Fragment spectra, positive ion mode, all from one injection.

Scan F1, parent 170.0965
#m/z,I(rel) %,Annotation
70.8901,1.3,
92.0498,18.4,C6H6N+
93.0576,26.5,C6H7N+•
128.9509,3.3,
170.0963,100.0,C12H12N+ precursor
Annotation?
Composition C12H12N+; not identified further. Class: Benzene and substituted derivatives. Estimated probability 1.00. Elutes at 493 s.

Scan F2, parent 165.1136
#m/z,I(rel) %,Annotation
59.0611,18.5,C2H7N2+
66.0344,18.6,C4H4N+
83.0608,86.9,C4H7N2+
95.0860,5.0,
105.0701,4.8,
107.0606,84.1,C6H7N2+
124.0870,41.6,C6H10N3+
148.0868,97.2,C8H10N3+
165.1134,100.0,C8H13N4+ precursor
Best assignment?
Composition C8H13N4+; not identified further. Estimated probability 1.00. Elutes at 493 s.

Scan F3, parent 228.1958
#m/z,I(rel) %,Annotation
55.0550,28.4,C4H7+
67.0548,48.3,C5H7+
69.0705,17.9,C5H9+
79.0548,6.8,C6H7+
81.0704,49.1,C6H9+
83.0860,26.9,C6H11+
93.0701,12.6,C7H9+
95.0859,100.0,C7H11+
97.0651,6.8,C6H9O+
97.1015,19.1,C7H13+
109.1015,42.8,C8H13+
111.0809,6.6,C7H11O+
119.0859,8.3,C9H11+
133.1014,10.7,C10H13+
147.1166,6.3,C11H15+
151.1479,9.9,C11H19+
175.1480,47.9,C13H19+
193.1586,24.5,C13H21O+
211.1689,11.7,C13H23O2+
228.1965,12.2,C13H26NO2+ precursor
Annotation?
Composition C13H26NO2+; not identified further. Estimated probability 1.00. Elutes at 494 s.

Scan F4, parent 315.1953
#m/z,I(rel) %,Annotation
117.0700,6.2,C9H9+
131.0855,6.3,C10H11+
145.0647,7.2,C10H9O+
147.0803,7.7,C10H11O+
157.0647,6.1,C11H9O+
171.0803,13.0,C12H11O+
187.1117,100.0,C13H15O+
199.1117,9.9,C14H15O+
209.1322,4.7,C16H17+
213.1272,10.7,C15H17O+
227.1430,6.1,C16H19O+
269.1894,9.5,C19H25O+
315.1950,74.9,C20H27O3+ precursor
What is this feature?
[M+H]+, C20H26O3, CC(C)c1ccc2c(c1)C(=O)CC1C(C)(C(=O)O)CCCC21C, 1,4a-dimethyl-9-oxo-7-propan-2-yl-3,4,10,10a-tetrahydro-2H-phenanthrene-1-carboxylic acid [level 2]. Belongs to Lipids and lipid-like molecules > Prenol lipids. Elutes at 495 s.

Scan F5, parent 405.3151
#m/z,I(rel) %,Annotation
67.0549,13.2,C5H7+
81.0706,31.1,C6H9+
93.0703,6.2,C7H9+
95.0857,15.3,C7H11+
105.0701,14.6,C8H9+
107.0858,15.4,C8H11+
109.1016,24.3,C8H13+
117.0698,12.3,C9H9+
123.1169,12.2,C9H15+
133.1011,39.4,C10H13+
143.0853,7.1,C11H11+
159.1167,6.3,C12H15+
171.1166,7.2,C13H15+
173.1316,12.1,
187.1116,100.0,C13H15O+
197.1325,12.4,C15H17+
199.1120,6.4,C14H15O+
213.1284,25.0,C15H17O+
253.1952,13.5,C19H25+
269.1889,13.6,
387.3040,13.6,C29H39+
405.3148,75.9,C29H41O+ precursor
Best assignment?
Tentative composition C29H41O+. Estimated probability 0.64. Elutes at 497 s.

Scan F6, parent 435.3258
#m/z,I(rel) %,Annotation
67.0548,26.3,C5H7+
81.0704,31.0,C6H9+
91.0546,14.9,C7H7+
93.0704,35.3,C7H9+
95.0858,27.7,C7H11+
105.0701,35.4,C8H9+
107.0858,13.8,C8H11+
109.1015,29.8,C8H13+
117.0701,12.7,C9H9+
119.0857,11.8,C9H11+
121.1011,30.0,C9H13+
123.1166,16.0,C9H15+
131.0856,16.4,C10H11+
133.1011,100.0,C10H13+
147.1165,28.0,C11H15+
149.0959,10.6,C10H13O+
159.1170,16.1,C12H15+
173.1320,15.0,C13H17+
187.1483,11.5,C14H19+
255.2097,15.3,
389.3186,14.3,
435.3250,44.9,C30H43O2+ precursor
Best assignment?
Composition C30H43O2+; not identified further. Estimated probability 1.00. Elutes at 499 s.

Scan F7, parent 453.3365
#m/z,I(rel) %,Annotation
67.0549,12.0,C5H7+
79.0546,26.9,C6H7+
81.0703,35.4,C6H9+
91.0545,13.2,C7H7+
93.0703,42.2,C7H9+
95.0857,24.7,C7H11+
105.0701,34.8,C8H9+
107.0856,28.7,C8H11+
109.1013,38.0,C8H13+
119.0859,13.2,C9H11+
131.0856,13.0,C10H11+
133.1011,100.0,C10H13+
135.1168,21.0,C10H15+
143.0852,13.2,C11H11+
147.1170,13.1,C11H15+
151.1117,22.7,C10H15O+
173.1328,44.1,C13H17+
185.1322,11.4,C14H17+
255.2100,29.0,C19H27+
257.2255,25.1,
407.3306,25.8,C29H43O+
453.3421,41.9,C30H45O3+ precursor
Best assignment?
Composition C30H45O3+; not identified further. Estimated probability 1.00. Elutes at 500 s.

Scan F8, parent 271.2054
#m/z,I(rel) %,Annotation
67.0549,16.9,C5H7+
81.0704,27.4,C6H9+
91.0545,14.0,C7H7+
93.0703,20.7,C7H9+
95.0860,32.9,C7H11+
105.0700,16.2,C8H9+
107.0856,25.4,C8H11+
109.1016,30.5,C8H13+
119.0858,16.8,C9H11+
131.0858,18.3,C10H11+
133.1013,14.6,C10H13+
145.1010,16.3,C11H13+
147.1169,17.1,C11H15+
149.0960,15.9,C10H13O+
159.1166,20.6,C12H15+
161.1321,12.9,C12H17+
171.1163,13.9,C13H15+
173.1322,14.8,C13H17+
189.1273,16.9,C13H17O+
243.2106,15.1,C18H27+
253.1947,21.2,C19H25+
271.2054,100.0,C19H27O+ precursor
Identity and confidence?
Composition C19H27O+; not identified further. Estimated probability 1.00. Elutes at 501 s.

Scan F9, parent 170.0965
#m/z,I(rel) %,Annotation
92.0498,17.9,C6H6N+
93.0576,24.3,C6H7N+•
170.0962,100.0,C12H12N+ precursor
Annotation?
Composition C12H12N+; not identified further. Estimated probability 1.00. Elutes at 505 s.

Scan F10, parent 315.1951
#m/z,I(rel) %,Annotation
117.0701,7.0,C9H9+
131.0855,8.0,C10H11+
143.0851,4.3,C11H11+
145.0645,8.8,C10H9O+
147.0803,12.4,C10H11O+
149.0958,4.1,
157.0643,6.3,C11H9O+
171.0803,15.3,C12H11O+
173.0960,4.6,C12H13O+
187.1116,100.0,C13H15O+
199.1117,10.9,C14H15O+
209.1319,5.1,C16H17+
213.1271,13.9,C15H17O+
227.1427,9.2,C16H19O+
269.1894,17.9,C19H25O+
297.1849,4.4,
315.1951,88.4,C20H27O3+ precursor
Which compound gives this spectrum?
Neutral formula C20H26O3 ([M+H]+); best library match 1,4a-dimethyl-9-oxo-7-propan-2-yl-3,4,10,10a-tetrahydro-2H-phenanthrene-1-carboxylic acid, SMILES CC12CCCC(C)(C(=O)O)C1CC(=O)c1cc(C(C)C)ccc12. Class: Prenol lipids. Elutes at 506 s.

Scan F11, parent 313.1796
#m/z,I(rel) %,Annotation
91.0546,36.9,C7H7+
95.0860,5.5,C7H11+
129.0697,13.1,C10H9+
131.0855,5.9,C10H11+
143.0855,5.3,C11H11+
145.0647,15.7,C10H9O+
145.1012,5.6,C11H13+
149.0228,10.0,C8H5O3+
155.0851,4.7,C12H11+
157.1014,4.5,C12H13+
159.0804,27.2,C11H11O+
169.1006,10.2,C13H13+
183.1166,5.6,C14H15+
185.0959,85.8,C13H13O+
197.0958,14.4,C14H13O+
197.1338,4.9,
211.1118,27.4,C15H15O+
225.1263,9.3,
252.1499,4.5,
253.1949,17.5,
267.1730,32.3,
313.1801,100.0,C20H25O3+ precursor
What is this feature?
Composition C20H25O3+; not identified further. Estimated probability 1.00. Elutes at 506 s.

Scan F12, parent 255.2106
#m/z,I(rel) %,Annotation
67.0547,8.5,C5H7+
69.0705,8.7,C5H9+
81.0703,19.7,C6H9+
93.0701,8.7,C7H9+
95.0857,12.2,C7H11+
105.0701,14.3,C8H9+
107.0860,7.2,C8H11+
109.1014,17.0,C8H13+
123.1168,10.0,C9H15+
129.0699,4.9,C10H9+
131.0856,28.6,C10H11+
133.1011,12.4,C10H13+
143.0854,16.7,C11H11+
145.1012,12.1,C11H13+
147.1168,10.5,C11H15+
157.1012,8.2,C12H13+
159.1166,20.2,C12H15+
171.1164,9.0,C13H15+
173.1324,63.5,C13H17+
185.1325,21.9,C14H17+
199.1485,18.6,C15H19+
255.2103,100.0,C19H27+ precursor
Annotation?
Composition C19H27+; not identified further. Estimated probability 1.00. Elutes at 509 s.

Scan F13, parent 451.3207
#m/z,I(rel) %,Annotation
81.0705,15.7,C6H9+
91.0548,15.8,C7H7+
93.0702,21.7,C7H9+
95.0855,12.8,C7H11+
105.0700,22.2,C8H9+
107.0858,16.6,C8H11+
109.1013,16.0,C8H13+
131.0853,20.3,C10H11+
133.1011,40.0,C10H13+
135.1167,19.5,C10H15+
145.1010,8.4,C11H13+
147.0804,32.2,C10H11O+
159.1167,48.3,C12H15+
173.1324,29.3,C13H17+
187.1477,7.7,C14H19+
243.2105,70.4,C18H27+
253.1939,13.9,
289.2160,53.3,C19H29O2+
299.2006,11.7,C20H27O2+
405.3160,15.8,C29H41O+
433.3117,13.8,C30H41O2+
451.3206,100.0,C30H43O3+ precursor
Annotation?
Composition C30H43O3+; not identified further. Estimated probability 0.94. Elutes at 512 s.

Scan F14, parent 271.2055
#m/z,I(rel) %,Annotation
81.0704,17.8,C6H9+
93.0703,15.4,C7H9+
95.0858,18.0,C7H11+
105.0701,16.6,C8H9+
107.0858,16.4,C8H11+
109.1014,23.1,C8H13+
119.0854,18.7,C9H11+
121.1013,15.1,C9H13+
131.0854,14.1,C10H11+
133.1014,14.0,C10H13+
145.1016,12.4,C11H13+
147.0809,9.8,C10H11O+
147.1162,13.7,C11H15+
149.0960,16.2,C10H13O+
157.1018,9.6,C12H13+
159.1173,11.7,C12H15+
171.1175,11.5,C13H15+
173.1330,10.5,C13H17+
189.1278,11.1,C13H17O+
197.1332,9.6,C15H17+
253.1948,21.2,C19H25+
271.2065,100.0,C19H27O+ precursor
Best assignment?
Composition C19H27O+; not identified further. Estimated probability 1.00. Elutes at 512 s.

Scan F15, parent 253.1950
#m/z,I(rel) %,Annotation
67.0549,3.7,C5H7+
81.0703,7.1,C6H9+
95.0858,7.8,C7H11+
105.0702,3.9,C8H9+
107.0856,3.6,C8H11+
117.0698,3.6,C9H9+
141.0693,3.4,C11H9+
143.0860,4.4,C11H11+
145.1014,3.1,C11H13+
155.0853,32.2,C12H11+
157.1006,4.3,C12H13+
159.1169,3.9,C12H15+
169.1005,13.2,C13H13+
171.1167,11.5,C13H15+
182.1087,4.1,
183.1174,10.8,C14H15+
195.1174,3.7,C15H15+
197.1324,42.0,C15H17+
210.1395,3.4,
211.1480,27.7,C16H19+
238.1709,3.9,
253.1948,100.0,C19H25+ precursor
Which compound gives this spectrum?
Composition C19H25+; not identified further. Estimated probability 1.00. Elutes at 515 s.

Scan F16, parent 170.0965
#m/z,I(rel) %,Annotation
65.0392,1.1,C5H5+
92.0499,16.4,C6H6N+
93.0577,25.5,C6H7N+•
170.0963,100.0,C12H12N+ precursor
What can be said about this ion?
Composition C12H12N+; not identified further. Class: Benzene and substituted derivatives. Estimated probability 1.00. Elutes at 515 s.

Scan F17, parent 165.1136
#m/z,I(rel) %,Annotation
59.0611,17.3,C2H7N2+
66.0344,14.4,C4H4N+
83.0609,86.6,C4H7N2+
105.0701,4.1,
107.0606,73.2,C6H7N2+
124.0868,41.9,C6H10N3+
148.0868,84.9,C8H10N3+
165.1137,100.0,C8H13N4+ precursor
Identity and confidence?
Composition C8H13N4+; not identified further. Estimated probability 1.00. Elutes at 516 s.

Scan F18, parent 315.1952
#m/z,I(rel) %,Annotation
105.0703,4.1,C8H9+
107.0858,4.9,
117.0699,8.0,C9H9+
129.0699,5.1,C10H9+
131.0855,7.3,C10H11+
145.0646,8.6,C10H9O+
147.0804,10.0,C10H11O+
157.0647,6.5,C11H9O+
159.1169,4.8,C12H15+
171.0804,14.2,C12H11O+
187.1117,100.0,C13H15O+
199.1118,11.2,C14H15O+
209.1323,6.2,C16H17+
213.1275,11.0,C15H17O+
227.1420,7.8,
269.1893,22.2,C19H25O+
315.1953,95.2,C20H27O3+ precursor
What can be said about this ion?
Tentative: 1,4a-dimethyl-9-oxo-7-propan-2-yl-3,4,10,10a-tetrahydro-2H-phenanthrene-1-carboxylic acid (C20H26O3, [M+H]+), CC(C)c1ccc2c(c1)C(=O)CC1C(C)(C(=O)O)CCCC21C, or a close isomer. Belongs to Lipids and lipid-like molecules > Prenol lipids. Elutes at 517 s.

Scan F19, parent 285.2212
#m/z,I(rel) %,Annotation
81.0705,25.9,C6H9+
93.0701,12.2,C7H9+
95.0858,34.9,C7H11+
107.0858,14.1,C8H11+
109.1013,19.6,C8H13+
123.1165,8.5,C9H15+
131.0856,25.7,C10H11+
133.1012,18.0,C10H13+
143.0855,12.8,C11H11+
155.0851,14.9,C12H11+
159.1167,14.0,C12H15+
169.1007,8.1,C13H13+
197.1322,26.0,C15H17+
203.1063,13.2,
225.1275,26.2,
225.1636,7.8,C17H21+
239.1782,26.8,
243.1367,8.1,
257.1908,8.7,C18H25O+
267.1738,19.7,
267.2102,17.9,C20H27+
285.2205,100.0,C20H29O+ precursor
Annotation?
Composition C20H29O+; not identified further. Estimated probability 1.00. Elutes at 517 s.

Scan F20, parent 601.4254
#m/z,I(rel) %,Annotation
67.0547,5.1,C5H7+
81.0702,13.3,C6H9+
93.0703,5.9,C7H9+
95.0858,5.2,C7H11+
105.0703,13.4,C8H9+
109.1013,22.3,C8H13+
121.1013,5.3,C9H13+
123.1167,18.4,C9H15+
131.0855,31.6,C10H11+
133.1009,19.3,C10H13+
143.0855,14.6,C11H11+
145.1010,9.8,C11H13+
147.1165,12.6,C11H15+
159.1165,5.9,C12H15+
171.1161,9.6,C13H15+
173.1324,100.0,C13H17+
185.1325,14.4,C14H17+
187.1112,5.3,C13H15O+
199.1481,6.2,C15H19+
255.2103,20.2,C19H27+
301.2159,53.4,C20H29O2+
319.2260,10.1,C20H31O3+
What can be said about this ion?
Composition C40H57O4+; not identified further. Estimated probability 1.00. Elutes at 519 s.

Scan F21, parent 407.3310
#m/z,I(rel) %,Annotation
67.0549,14.0,C5H7+
69.0705,7.7,C5H9+
79.0548,6.6,C6H7+
81.0704,26.1,C6H9+
91.0545,8.0,C7H7+
93.0703,18.9,C7H9+
95.0859,26.1,C7H11+
105.0701,18.4,C8H9+
107.0857,24.3,C8H11+
109.1015,22.5,C8H13+
119.0855,14.7,C9H11+
121.1015,8.7,C9H13+
123.1166,9.0,C9H15+
131.0855,14.2,C10H11+
133.1012,28.3,C10H13+
147.1165,13.8,C11H15+
159.1164,7.2,C12H15+
173.1323,18.3,C13H17+
255.2103,15.0,C19H27+
271.2058,6.3,C19H27O+
389.3205,19.3,C29H41+
407.3302,100.0,C29H43O+ precursor
What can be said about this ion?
Composition C29H43O+; not identified further. Estimated probability 0.99. Elutes at 520 s.

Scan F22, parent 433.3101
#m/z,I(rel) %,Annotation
69.0705,5.5,C5H9+
81.0704,11.1,C6H9+
91.0547,20.4,C7H7+
93.0703,16.9,C7H9+
95.0858,11.3,C7H11+
105.0701,35.8,C8H9+
107.0856,9.3,C8H11+
119.0855,5.4,C9H11+
131.0855,12.6,C10H11+
133.1011,74.4,C10H13+
135.1168,8.9,C10H15+
143.0853,11.2,C11H11+
147.1167,100.0,C11H15+
155.0851,18.9,C12H11+
171.1166,14.7,C13H15+
173.1324,13.6,C13H17+
183.1169,5.1,C14H15+
211.1479,11.3,C16H19+
251.1788,10.2,C19H23+
253.1952,15.8,C19H25+
387.3036,12.7,C29H39+
433.3144,26.0,C30H41O2+ precursor
What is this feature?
Composition C30H41O2+; not identified further. Estimated probability 1.00. Elutes at 521 s.

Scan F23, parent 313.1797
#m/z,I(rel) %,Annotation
81.0705,10.4,C6H9+
91.0547,39.3,C7H7+
95.0860,13.7,C7H11+
109.0649,17.3,C7H9O+
131.0858,10.2,C10H11+
133.1012,5.6,C10H13+
145.0648,14.4,C10H9O+
145.1010,9.1,C11H13+
149.0235,13.4,C8H5O3+
155.0857,9.1,C12H11+
159.0804,32.3,C11H11O+
159.1169,14.6,C12H15+
169.1011,5.5,C13H13+
185.0960,70.6,C13H13O+
187.1117,10.5,C13H15O+
197.0962,12.1,C14H13O+
211.1115,25.5,C15H15O+
225.1273,13.5,C16H17O+
253.1949,10.4,
267.1740,30.7,C19H23O+
285.1851,10.3,C19H25O2+
313.1797,100.0,C20H25O3+ precursor
What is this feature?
C20H25O3+; most likely C20H24O3 as [M+H]+. No structure assigned. Estimated probability 0.83. Elutes at 522 s.

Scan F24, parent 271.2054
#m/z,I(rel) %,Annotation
67.0548,16.3,C5H7+
81.0704,37.3,C6H9+
93.0702,19.5,C7H9+
95.0859,31.2,C7H11+
105.0702,27.4,C8H9+
107.0855,22.1,C8H11+
109.1014,33.1,C8H13+
119.0857,25.4,C9H11+
121.1013,16.5,C9H13+
131.0854,16.8,C10H11+
133.1012,21.4,C10H13+
145.1009,15.9,C11H13+
147.1168,22.0,C11H15+
159.1164,17.6,C12H15+
161.1322,15.9,C12H17+
169.1010,13.7,C13H13+
173.1320,14.8,C13H17+
183.1166,13.9,C14H15+
189.1634,14.7,C14H21+
197.1322,16.7,C15H17+
253.1950,29.0,C19H25+
271.2051,100.0,C19H27O+ precursor
Annotation?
Composition C19H27O+; not identified further. Class: Steroids and steroid derivatives. Estimated probability 1.00. Elutes at 523 s.

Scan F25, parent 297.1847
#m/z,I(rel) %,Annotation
57.0706,4.3,C4H9+
67.0548,5.4,C5H7+
69.0706,7.9,C5H9+
81.0705,13.7,C6H9+
93.0702,8.8,C7H9+
95.0858,9.6,C7H11+
105.0700,4.4,C8H9+
107.0856,5.1,C8H11+
119.0857,9.2,C9H11+
131.0853,10.8,C10H11+
133.1007,4.4,C10H13+
145.1013,43.6,C11H13+
169.1010,8.6,C13H13+
181.1006,10.2,C14H13+
195.1173,22.2,C15H15+
209.1320,19.3,C16H17+
221.1322,4.4,C17H17+
236.1556,17.3,C18H20+•
251.1790,48.3,C19H23+
279.2316,5.1,
282.1619,8.2,C19H22O2+•
297.1847,100.0,C20H25O2+ precursor
Annotation?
Composition C20H25O2+; not identified further. Class: Prenol lipids. Estimated probability 1.00. Elutes at 525 s.

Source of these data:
Instrument: Q Exactive Plus
Method: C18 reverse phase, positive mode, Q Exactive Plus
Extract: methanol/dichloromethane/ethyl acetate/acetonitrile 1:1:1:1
Setting: city: Norman
Material: backyard soil
State: OK
Data set: Universtiy of Oklahoma USA soils 2019
